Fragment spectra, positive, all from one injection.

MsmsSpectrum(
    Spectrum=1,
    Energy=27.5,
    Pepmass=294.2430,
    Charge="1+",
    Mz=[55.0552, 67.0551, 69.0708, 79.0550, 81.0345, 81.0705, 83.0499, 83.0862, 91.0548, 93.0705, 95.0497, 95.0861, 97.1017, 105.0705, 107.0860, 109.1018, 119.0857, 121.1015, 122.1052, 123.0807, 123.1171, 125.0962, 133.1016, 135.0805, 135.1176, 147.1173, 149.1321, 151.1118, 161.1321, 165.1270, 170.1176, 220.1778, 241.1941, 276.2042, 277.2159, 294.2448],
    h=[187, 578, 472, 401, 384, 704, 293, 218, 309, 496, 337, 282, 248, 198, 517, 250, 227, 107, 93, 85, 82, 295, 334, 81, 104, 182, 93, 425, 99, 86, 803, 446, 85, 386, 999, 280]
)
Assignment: Composition C18H32NO2+; not identified further. Confidence 0.93.
Annotated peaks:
m/z 294.2448 C18H32NO2+ precursor
m/z 277.2159 C18H29O2+ loss of NH3
m/z 170.1176 C9H16NO2+
m/z 165.1270 C11H17O+
m/z 161.1321 C12H17+
m/z 151.1118 C10H15O+
m/z 149.1321 C11H17+
m/z 147.1173 C11H15+
m/z 135.1176 C10H15+
m/z 135.0805 C9H11O+
m/z 133.1016 C10H13+
m/z 125.0962 C8H13O+
m/z 123.1171 C9H15+
m/z 123.0807 C8H11O+
m/z 121.1015 C9H13+
m/z 119.0857 C9H11+
m/z 109.1018 C8H13+
m/z 107.0860 C8H11+
m/z 105.0705 C8H9+
m/z 97.1017 C7H13+
m/z 95.0861 C7H11+
m/z 95.0497 C6H7O+
m/z 93.0705 C7H9+
m/z 91.0548 C7H7+
m/z 83.0862 C6H11+
m/z 83.0499 C5H7O+
m/z 81.0705 C6H9+
m/z 81.0345 C5H5O+
m/z 79.0550 C6H7+
m/z 69.0708 C5H9+
m/z 67.0551 C5H7+
m/z 55.0552 C4H7+

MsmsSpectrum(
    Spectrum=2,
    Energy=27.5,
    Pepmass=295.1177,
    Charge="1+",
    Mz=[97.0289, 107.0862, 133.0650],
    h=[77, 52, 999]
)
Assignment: Composition C15H19O6+; not identified further. Confidence 1.00.
Annotated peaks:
m/z 133.0650 C9H9O+
m/z 107.0862 C8H11+
m/z 97.0289 C5H5O2+

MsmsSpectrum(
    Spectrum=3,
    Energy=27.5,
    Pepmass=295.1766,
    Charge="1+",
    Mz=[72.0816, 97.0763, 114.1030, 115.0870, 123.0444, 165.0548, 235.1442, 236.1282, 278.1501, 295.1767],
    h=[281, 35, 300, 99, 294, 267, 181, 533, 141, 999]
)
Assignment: Likely formula C14H22N4O3 ([M+H]+, ion C14H23N4O3+). Class: Phenols. Confidence 0.86.
Ranked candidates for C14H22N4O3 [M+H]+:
0.17 N=C(N)NCCCCNC(=O)CCc1cc(O)cc(O)c1 (in silico)
0.83 something else
Annotated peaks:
m/z 295.1767 C14H23N4O3+ precursor
m/z 278.1501 C14H20N3O3+ loss of NH3
m/z 236.1282 C13H18NO3+ loss of CH5N3
m/z 235.1442 C13H19N2O2+ loss of CH4N2O
m/z 165.0548 C9H9O3+
m/z 123.0444 C7H7O2+
m/z 115.0870 C5H11N2O+
m/z 114.1030 C5H12N3+
m/z 97.0763 C5H9N2+
m/z 72.0816 C4H10N+

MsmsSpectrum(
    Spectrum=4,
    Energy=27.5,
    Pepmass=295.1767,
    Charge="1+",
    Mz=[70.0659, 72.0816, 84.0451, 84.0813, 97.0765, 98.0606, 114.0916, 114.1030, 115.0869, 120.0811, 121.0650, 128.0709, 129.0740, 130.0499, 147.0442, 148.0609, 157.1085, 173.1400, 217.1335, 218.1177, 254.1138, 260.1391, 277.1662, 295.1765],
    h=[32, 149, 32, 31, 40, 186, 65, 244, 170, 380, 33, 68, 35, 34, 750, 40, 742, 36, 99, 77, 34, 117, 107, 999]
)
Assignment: Likely formula C14H22N4O3 ([M+H]+, ion C14H23N4O3+). Confidence 0.96.
Annotated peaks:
m/z 295.1765 C14H23N4O3+ precursor
m/z 277.1662 C14H21N4O2+ loss of H2O
m/z 260.1391 C14H18N3O2+ loss of H2O + NH3
m/z 218.1177 C13H16NO2+ loss of CH7N3O
m/z 217.1335 C13H17N2O+ loss of CH6N2O2
m/z 173.1400 C7H17N4O+
m/z 157.1085 C6H13N4O+
m/z 147.0442 C9H7O2+
m/z 130.0499 C5H8NO3+
m/z 128.0709 C6H10NO2+
m/z 121.0650 C8H9O+
m/z 120.0811 C8H10N+
m/z 115.0869 C5H11N2O+
m/z 114.1030 C5H12N3+
m/z 114.0916 C6H12NO+
m/z 98.0606 C5H8NO+
m/z 97.0765 C5H9N2+
m/z 84.0813 C5H10N+
m/z 84.0451 C4H6NO+
m/z 72.0816 C4H10N+
m/z 70.0659 C4H8N+

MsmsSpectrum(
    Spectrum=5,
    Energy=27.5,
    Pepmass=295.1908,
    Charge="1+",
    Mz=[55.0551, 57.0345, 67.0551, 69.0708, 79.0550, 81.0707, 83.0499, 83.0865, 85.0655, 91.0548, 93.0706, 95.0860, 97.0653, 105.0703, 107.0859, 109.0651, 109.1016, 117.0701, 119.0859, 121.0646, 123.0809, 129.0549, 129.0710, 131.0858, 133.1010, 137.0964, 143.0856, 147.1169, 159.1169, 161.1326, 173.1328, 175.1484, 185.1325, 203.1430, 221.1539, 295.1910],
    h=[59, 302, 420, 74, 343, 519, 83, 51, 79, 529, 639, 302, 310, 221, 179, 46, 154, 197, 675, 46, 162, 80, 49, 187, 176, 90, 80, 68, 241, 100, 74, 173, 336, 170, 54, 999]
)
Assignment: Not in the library, but it fragments like 3-methylidene-4-[(E)-3-methyl-4-(4-methyl-5-oxooxolan-2-yl)but-2-enyl]oxolan-2-one (C=C1C(=O)OCC1CC=C(C)CC1CC(C)C(=O)O1) offset by +30.0470 = +C2H6. So [M+H]+ of C17H26O4. The link is tentative.
Annotated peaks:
m/z 295.1910 C17H27O4+ precursor
m/z 203.1430 C14H19O+ loss of C3H8O3
m/z 185.1325 C14H17+
m/z 175.1484 C13H19+
m/z 173.1328 C13H17+
m/z 161.1326 C12H17+
m/z 159.1169 C12H15+
m/z 147.1169 C11H15+
m/z 143.0856 C11H11+
m/z 133.1010 C10H13+
m/z 131.0858 C10H11+
m/z 129.0710 C10H9+
m/z 123.0809 C8H11O+
m/z 121.0646 C8H9O+
m/z 119.0859 C9H11+
m/z 117.0701 C9H9+
m/z 109.1016 C8H13+
m/z 109.0651 C7H9O+
m/z 107.0859 C8H11+
m/z 105.0703 C8H9+
m/z 97.0653 C6H9O+
m/z 95.0860 C7H11+
m/z 93.0706 C7H9+
m/z 91.0548 C7H7+
m/z 83.0865 C6H11+
m/z 81.0707 C6H9+
m/z 79.0550 C6H7+
m/z 69.0708 C5H9+
m/z 67.0551 C5H7+
m/z 55.0551 C4H7+

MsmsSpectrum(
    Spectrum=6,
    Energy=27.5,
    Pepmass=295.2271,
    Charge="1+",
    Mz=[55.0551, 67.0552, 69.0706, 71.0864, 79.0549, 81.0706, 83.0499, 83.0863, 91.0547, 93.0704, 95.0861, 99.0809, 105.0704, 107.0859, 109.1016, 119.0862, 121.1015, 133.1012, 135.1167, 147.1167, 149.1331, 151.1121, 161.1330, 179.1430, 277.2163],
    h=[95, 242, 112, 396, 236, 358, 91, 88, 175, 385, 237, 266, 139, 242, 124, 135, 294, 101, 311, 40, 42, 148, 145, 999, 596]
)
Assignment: C18H30O3, seen as [M+H]+: FA 18:3;O.
Annotated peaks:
m/z 277.2163 C18H29O2+ loss of H2O
m/z 179.1430 C12H19O+
m/z 161.1330 C12H17+
m/z 151.1121 C10H15O+
m/z 149.1331 C11H17+
m/z 147.1167 C11H15+
m/z 135.1167 C10H15+
m/z 133.1012 C10H13+
m/z 121.1015 C9H13+
m/z 119.0862 C9H11+
m/z 109.1016 C8H13+
m/z 107.0859 C8H11+
m/z 105.0704 C8H9+
m/z 99.0809 C6H11O+
m/z 95.0861 C7H11+
m/z 93.0704 C7H9+
m/z 91.0547 C7H7+
m/z 83.0863 C6H11+
m/z 83.0499 C5H7O+
m/z 81.0706 C6H9+
m/z 79.0549 C6H7+
m/z 71.0864 C5H11+
m/z 69.0706 C5H9+
m/z 67.0552 C5H7+
m/z 55.0551 C4H7+

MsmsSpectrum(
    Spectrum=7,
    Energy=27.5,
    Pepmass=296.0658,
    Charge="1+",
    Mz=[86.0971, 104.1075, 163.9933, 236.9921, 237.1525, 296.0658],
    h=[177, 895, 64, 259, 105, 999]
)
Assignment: [M+K]+ of C8H20NO6P: Glycero-3-phosphocholine, C[N+](C)(C)CCOP(=O)([O-])OCC(O)CO. Class: Glycerophospholipids. Confidence 0.94.
Ranked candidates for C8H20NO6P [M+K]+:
0.94 Glycero-3-phosphocholine, C[N+](C)(C)CCOP(=O)([O-])OCC(O)CO
0.06 something else
Annotated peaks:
m/z 296.0658 C8H20KNO6P+ precursor
m/z 236.9921 C5H11KO6P+ (piece *CCOP(=O)([O-])OCC(O)CO)
m/z 104.1075 C5H14NO+ choline
m/z 86.0971 C5H12N+

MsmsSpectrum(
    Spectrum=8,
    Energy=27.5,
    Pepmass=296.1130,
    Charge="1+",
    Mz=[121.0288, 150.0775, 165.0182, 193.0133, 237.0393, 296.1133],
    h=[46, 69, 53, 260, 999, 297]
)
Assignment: Tentative composition C14H18NO6+. Confidence 0.79.
Annotated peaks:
m/z 296.1133 C14H18NO6+ precursor
m/z 237.0393 C11H9O6+ loss of C3H9N
m/z 193.0133 C9H5O5+
m/z 165.0182 C8H5O4+
m/z 121.0288 C7H5O2+

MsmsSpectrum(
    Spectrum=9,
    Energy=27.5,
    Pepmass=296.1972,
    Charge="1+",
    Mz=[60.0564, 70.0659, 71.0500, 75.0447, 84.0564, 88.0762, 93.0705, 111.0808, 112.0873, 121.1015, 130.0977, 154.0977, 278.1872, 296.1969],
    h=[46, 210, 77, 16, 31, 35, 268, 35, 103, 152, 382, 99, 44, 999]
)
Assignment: Composition C15H26N3O3+; not identified further. Confidence 1.00.
Annotated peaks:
m/z 296.1969 C15H26N3O3+ precursor
m/z 278.1872 C15H24N3O2+ loss of H2O
m/z 154.0977 C7H12N3O+
m/z 130.0977 C5H12N3O+
m/z 121.1015 C9H13+
m/z 112.0873 C5H10N3+
m/z 111.0808 C7H11O+
m/z 93.0705 C7H9+
m/z 88.0762 C4H10NO+
m/z 84.0564 C3H6N3+
m/z 75.0447 C3H7O2+
m/z 71.0500 C4H7O+
m/z 70.0659 C4H8N+

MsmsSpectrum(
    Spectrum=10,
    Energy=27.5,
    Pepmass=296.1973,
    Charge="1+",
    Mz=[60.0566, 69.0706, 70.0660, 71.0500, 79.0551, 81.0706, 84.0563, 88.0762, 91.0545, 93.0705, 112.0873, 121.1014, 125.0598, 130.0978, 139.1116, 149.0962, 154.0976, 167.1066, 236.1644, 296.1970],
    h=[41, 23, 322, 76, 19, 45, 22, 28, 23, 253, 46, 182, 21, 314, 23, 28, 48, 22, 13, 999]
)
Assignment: Composition C15H26N3O3+; not identified further. Confidence 1.00.
Annotated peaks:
m/z 296.1970 C15H26N3O3+ precursor
m/z 236.1644 C14H22NO2+ loss of CH4N2O
m/z 167.1066 C10H15O2+
m/z 154.0976 C7H12N3O+
m/z 149.0962 C10H13O+
m/z 139.1116 C9H15O+
m/z 130.0978 C5H12N3O+
m/z 125.0598 C7H9O2+
m/z 121.1014 C9H13+
m/z 112.0873 C5H10N3+
m/z 93.0705 C7H9+
m/z 91.0545 C7H7+
m/z 88.0762 C4H10NO+
m/z 84.0563 C3H6N3+
m/z 81.0706 C6H9+
m/z 79.0551 C6H7+
m/z 71.0500 C4H7O+
m/z 70.0660 C4H8N+
m/z 69.0706 C5H9+

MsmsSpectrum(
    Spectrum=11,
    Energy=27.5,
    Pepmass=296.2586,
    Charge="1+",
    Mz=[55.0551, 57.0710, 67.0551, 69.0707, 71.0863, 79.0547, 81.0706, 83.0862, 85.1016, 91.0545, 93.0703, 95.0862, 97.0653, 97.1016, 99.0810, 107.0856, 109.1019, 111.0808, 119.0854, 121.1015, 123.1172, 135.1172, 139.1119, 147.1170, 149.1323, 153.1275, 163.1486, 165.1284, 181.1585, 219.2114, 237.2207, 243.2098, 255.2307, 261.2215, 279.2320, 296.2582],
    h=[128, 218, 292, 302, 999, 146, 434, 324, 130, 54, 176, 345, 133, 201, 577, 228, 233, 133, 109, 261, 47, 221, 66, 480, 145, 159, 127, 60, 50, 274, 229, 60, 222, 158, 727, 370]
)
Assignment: Composition C18H34NO2+; not identified further. Confidence 0.99.
Annotated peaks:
m/z 296.2582 C18H34NO2+ precursor
m/z 279.2320 C18H31O2+ loss of NH3
m/z 261.2215 C18H29O+ loss of H2O + NH3
m/z 219.2114 C16H27+ loss of C2H7NO2
m/z 181.1585 C12H21O+
m/z 165.1284 C11H17O+
m/z 163.1486 C12H19+
m/z 153.1275 C10H17O+
m/z 149.1323 C11H17+
m/z 147.1170 C11H15+
m/z 139.1119 C9H15O+
m/z 135.1172 C10H15+
m/z 123.1172 C9H15+
m/z 121.1015 C9H13+
m/z 119.0854 C9H11+
m/z 111.0808 C7H11O+
m/z 109.1019 C8H13+
m/z 107.0856 C8H11+
m/z 99.0810 C6H11O+
m/z 97.1016 C7H13+
m/z 97.0653 C6H9O+
m/z 95.0862 C7H11+
m/z 93.0703 C7H9+
m/z 91.0545 C7H7+
m/z 85.1016 C6H13+
m/z 83.0862 C6H11+
m/z 81.0706 C6H9+
m/z 79.0547 C6H7+
m/z 71.0863 C5H11+
m/z 69.0707 C5H9+
m/z 67.0551 C5H7+
m/z 57.0710 C4H9+
m/z 55.0551 C4H7+

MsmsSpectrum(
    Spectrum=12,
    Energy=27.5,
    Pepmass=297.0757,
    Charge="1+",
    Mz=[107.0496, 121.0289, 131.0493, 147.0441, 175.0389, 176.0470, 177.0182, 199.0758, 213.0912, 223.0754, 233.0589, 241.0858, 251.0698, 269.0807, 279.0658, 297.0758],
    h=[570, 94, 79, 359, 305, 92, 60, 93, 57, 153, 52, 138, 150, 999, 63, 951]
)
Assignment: Composition C17H13O5+; not identified further. Confidence 1.00.
Annotated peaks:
m/z 297.0758 C17H13O5+ precursor
m/z 279.0658 C17H11O4+ loss of H2O
m/z 269.0807 C16H13O4+ loss of CO
m/z 251.0698 C16H11O3+ loss of CH2O2
m/z 241.0858 C15H13O3+ loss of C2O2
m/z 223.0754 C15H11O2+ loss of C2H2O3
m/z 213.0912 C14H13O2+ loss of C3O3
m/z 199.0758 C13H11O2+ loss of C4H2O3
m/z 177.0182 C9H5O4+
m/z 175.0389 C10H7O3+
m/z 147.0441 C9H7O2+
m/z 131.0493 C9H7O+
m/z 121.0289 C7H5O2+
m/z 107.0496 C7H7O+

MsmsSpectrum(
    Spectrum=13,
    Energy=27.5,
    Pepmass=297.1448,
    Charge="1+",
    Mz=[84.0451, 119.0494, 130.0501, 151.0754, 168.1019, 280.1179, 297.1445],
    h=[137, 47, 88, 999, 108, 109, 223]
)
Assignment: Likely formula C14H20N2O5 ([M+H]+, ion C14H21N2O5+). Confidence 1.00.
Ranked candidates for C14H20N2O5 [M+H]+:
0.13 COc1cc(CCNC(=O)CCC(N)C(=O)O)ccc1O (in silico)
0.10 COc1cc(CCNC(CCC(N)=O)C(=O)O)ccc1O (in silico)
0.77 something else
Annotated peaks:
m/z 297.1445 C14H21N2O5+ precursor
m/z 280.1179 C14H18NO5+ loss of NH3
m/z 168.1019 C9H14NO2+
m/z 151.0754 C9H11O2+
m/z 130.0501 C5H8NO3+
m/z 119.0494 C8H7O+
m/z 84.0451 C4H6NO+

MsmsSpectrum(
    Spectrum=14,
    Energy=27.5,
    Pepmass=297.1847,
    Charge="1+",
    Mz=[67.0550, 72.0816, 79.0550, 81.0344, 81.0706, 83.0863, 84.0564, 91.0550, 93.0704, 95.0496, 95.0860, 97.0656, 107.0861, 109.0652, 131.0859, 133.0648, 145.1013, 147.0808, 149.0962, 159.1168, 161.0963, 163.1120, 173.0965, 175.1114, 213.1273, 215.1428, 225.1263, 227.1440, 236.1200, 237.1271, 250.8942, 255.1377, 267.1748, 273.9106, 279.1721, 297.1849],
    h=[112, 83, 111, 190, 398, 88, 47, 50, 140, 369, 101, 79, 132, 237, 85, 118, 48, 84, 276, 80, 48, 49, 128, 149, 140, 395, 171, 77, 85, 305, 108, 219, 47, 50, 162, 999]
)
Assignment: Composition C20H25O2+; not identified further. Confidence 0.98.
Annotated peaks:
m/z 297.1849 C20H25O2+ precursor
m/z 267.1748 C19H23O+ loss of CH2O
m/z 255.1377 C17H19O2+ loss of C3H6
m/z 237.1271 C17H17O+ loss of C3H8O
m/z 236.1200 C17H16O+•
m/z 227.1440 C16H19O+ loss of C4H6O
m/z 215.1428 C15H19O+ loss of C5H6O
m/z 213.1273 C15H17O+ loss of C5H8O
m/z 175.1114 C12H15O+
m/z 173.0965 C12H13O+
m/z 163.1120 C11H15O+
m/z 161.0963 C11H13O+
m/z 159.1168 C12H15+
m/z 149.0962 C10H13O+
m/z 147.0808 C10H11O+
m/z 145.1013 C11H13+
m/z 133.0648 C9H9O+
m/z 131.0859 C10H11+
m/z 109.0652 C7H9O+
m/z 107.0861 C8H11+
m/z 97.0656 C6H9O+
m/z 95.0860 C7H11+
m/z 95.0496 C6H7O+
m/z 93.0704 C7H9+
m/z 91.0550 C7H7+
m/z 83.0863 C6H11+
m/z 81.0706 C6H9+
m/z 81.0344 C5H5O+
m/z 79.0550 C6H7+
m/z 67.0550 C5H7+

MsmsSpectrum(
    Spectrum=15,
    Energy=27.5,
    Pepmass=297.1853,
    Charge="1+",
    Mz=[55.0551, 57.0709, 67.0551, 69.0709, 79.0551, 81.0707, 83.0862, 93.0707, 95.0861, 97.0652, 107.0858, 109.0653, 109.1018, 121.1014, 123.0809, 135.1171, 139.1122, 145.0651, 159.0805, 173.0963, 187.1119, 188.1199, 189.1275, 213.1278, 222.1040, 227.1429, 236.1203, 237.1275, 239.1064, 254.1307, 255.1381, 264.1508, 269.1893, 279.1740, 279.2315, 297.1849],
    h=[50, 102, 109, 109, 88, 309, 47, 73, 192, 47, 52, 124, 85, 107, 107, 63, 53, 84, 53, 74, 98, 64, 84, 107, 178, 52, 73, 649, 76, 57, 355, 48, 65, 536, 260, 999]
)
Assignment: Composition C20H25O2+; not identified further. Confidence 1.00.
Annotated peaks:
m/z 297.1849 C20H25O2+ precursor
m/z 279.1740 C20H23O+ loss of H2O
m/z 255.1381 C17H19O2+ loss of C3H6
m/z 239.1064 C16H15O2+ loss of C4H10
m/z 237.1275 C17H17O+ loss of C3H8O
m/z 236.1203 C17H16O+•
m/z 227.1429 C16H19O+ loss of C4H6O
m/z 222.1040 C16H14O+•
m/z 213.1278 C15H17O+ loss of C5H8O
m/z 189.1275 C13H17O+
m/z 187.1119 C13H15O+
m/z 173.0963 C12H13O+
m/z 159.0805 C11H11O+
m/z 145.0651 C10H9O+
m/z 139.1122 C9H15O+
m/z 135.1171 C10H15+
m/z 123.0809 C8H11O+
m/z 121.1014 C9H13+
m/z 109.1018 C8H13+
m/z 109.0653 C7H9O+
m/z 107.0858 C8H11+
m/z 97.0652 C6H9O+
m/z 95.0861 C7H11+
m/z 93.0707 C7H9+
m/z 83.0862 C6H11+
m/z 81.0707 C6H9+
m/z 79.0551 C6H7+
m/z 69.0709 C5H9+
m/z 67.0551 C5H7+
m/z 57.0709 C4H9+
m/z 55.0551 C4H7+

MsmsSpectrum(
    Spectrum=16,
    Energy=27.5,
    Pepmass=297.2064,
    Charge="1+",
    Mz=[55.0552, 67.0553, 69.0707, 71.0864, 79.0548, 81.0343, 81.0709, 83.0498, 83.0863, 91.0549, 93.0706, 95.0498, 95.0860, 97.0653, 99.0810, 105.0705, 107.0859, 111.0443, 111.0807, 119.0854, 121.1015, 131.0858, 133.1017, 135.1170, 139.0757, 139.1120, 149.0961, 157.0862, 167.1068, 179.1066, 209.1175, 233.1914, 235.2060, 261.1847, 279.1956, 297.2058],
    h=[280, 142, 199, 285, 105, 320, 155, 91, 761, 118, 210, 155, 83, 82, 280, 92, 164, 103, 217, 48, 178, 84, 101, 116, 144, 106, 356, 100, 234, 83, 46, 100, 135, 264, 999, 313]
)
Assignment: Composition C17H29O4+; not identified further. Confidence 0.93.
Annotated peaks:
m/z 297.2058 C17H29O4+ precursor
m/z 279.1956 C17H27O3+ loss of H2O
m/z 261.1847 C17H25O2+ loss of 2 H2O
m/z 235.2060 C16H27O+ loss of CH2O3
m/z 233.1914 C16H25O+ loss of CH2O2 + H2O
m/z 209.1175 C12H17O3+ loss of C5H12O
m/z 179.1066 C11H15O2+
m/z 167.1068 C10H15O2+
m/z 157.0862 C8H13O3+
m/z 149.0961 C10H13O+
m/z 139.1120 C9H15O+
m/z 139.0757 C8H11O2+
m/z 135.1170 C10H15+
m/z 133.1017 C10H13+
m/z 131.0858 C10H11+
m/z 121.1015 C9H13+
m/z 119.0854 C9H11+
m/z 111.0807 C7H11O+
m/z 111.0443 C6H7O2+
m/z 107.0859 C8H11+
m/z 105.0705 C8H9+
m/z 99.0810 C6H11O+
m/z 97.0653 C6H9O+
m/z 95.0860 C7H11+
m/z 95.0498 C6H7O+
m/z 93.0706 C7H9+
m/z 91.0549 C7H7+
m/z 83.0863 C6H11+
m/z 83.0498 C5H7O+
m/z 81.0709 C6H9+
m/z 81.0343 C5H5O+
m/z 79.0548 C6H7+
m/z 71.0864 C5H11+
m/z 69.0707 C5H9+
m/z 67.0553 C5H7+
m/z 55.0552 C4H7+

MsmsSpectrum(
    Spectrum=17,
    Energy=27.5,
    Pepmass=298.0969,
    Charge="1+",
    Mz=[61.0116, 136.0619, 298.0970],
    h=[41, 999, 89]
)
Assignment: [M+H]+, C11H15N5O3S, CSCC1OC(n2cnc3c(N)ncnc32)C(O)C1O, 5'-methylthioadenosine [level 2].
Annotated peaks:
m/z 298.0970 C11H16N5O3S+ precursor
m/z 136.0619 C5H6N5+ protonated adenine
m/z 61.0116 C2H5S+

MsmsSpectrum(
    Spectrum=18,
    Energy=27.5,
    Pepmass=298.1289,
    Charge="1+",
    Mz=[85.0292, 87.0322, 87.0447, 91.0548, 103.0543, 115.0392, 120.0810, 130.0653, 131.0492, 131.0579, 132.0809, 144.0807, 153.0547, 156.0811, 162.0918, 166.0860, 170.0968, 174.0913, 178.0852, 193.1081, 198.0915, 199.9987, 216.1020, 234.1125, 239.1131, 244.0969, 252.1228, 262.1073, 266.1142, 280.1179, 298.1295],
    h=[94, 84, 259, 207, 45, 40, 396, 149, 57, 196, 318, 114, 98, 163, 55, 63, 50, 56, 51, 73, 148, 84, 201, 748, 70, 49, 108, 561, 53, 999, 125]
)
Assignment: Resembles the [M+H]+ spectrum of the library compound (O=CC(NC(Cc1ccccc1)C(=O)O)C(O)C(O)C(O)CO, m/z 328.1391); the precursor differs by -CH2O. Ion C14H20NO6+, neutral C14H19NO6. Treat the relationship as a lead only.
Annotated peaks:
m/z 298.1295 C14H20NO6+ precursor
m/z 280.1179 C14H18NO5+ loss of H2O
m/z 262.1073 C14H16NO4+ loss of 2 H2O
m/z 252.1228 C13H18NO4+ loss of CH2O2
m/z 244.0969 C14H14NO3+ loss of 3 H2O
m/z 234.1125 C13H16NO3+ loss of CH2O2 + H2O
m/z 216.1020 C13H14NO2+ loss of CH6O4
m/z 198.0915 C13H12NO+
m/z 174.0913 C11H12NO+
m/z 170.0968 C12H12N+
m/z 166.0860 C9H12NO2+
m/z 162.0918 C10H12NO+
m/z 156.0811 C11H10N+
m/z 144.0807 C10H10N+
m/z 132.0809 C9H10N+
m/z 131.0492 C9H7O+
m/z 130.0653 C9H8N+
m/z 120.0810 C8H10N+
m/z 103.0543 C8H7+
m/z 91.0548 C7H7+
m/z 87.0447 C4H7O2+
m/z 85.0292 C4H5O2+

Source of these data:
Organism listed for the study: Selaginella moellendorffii
Instrument: Q Exactive
Title: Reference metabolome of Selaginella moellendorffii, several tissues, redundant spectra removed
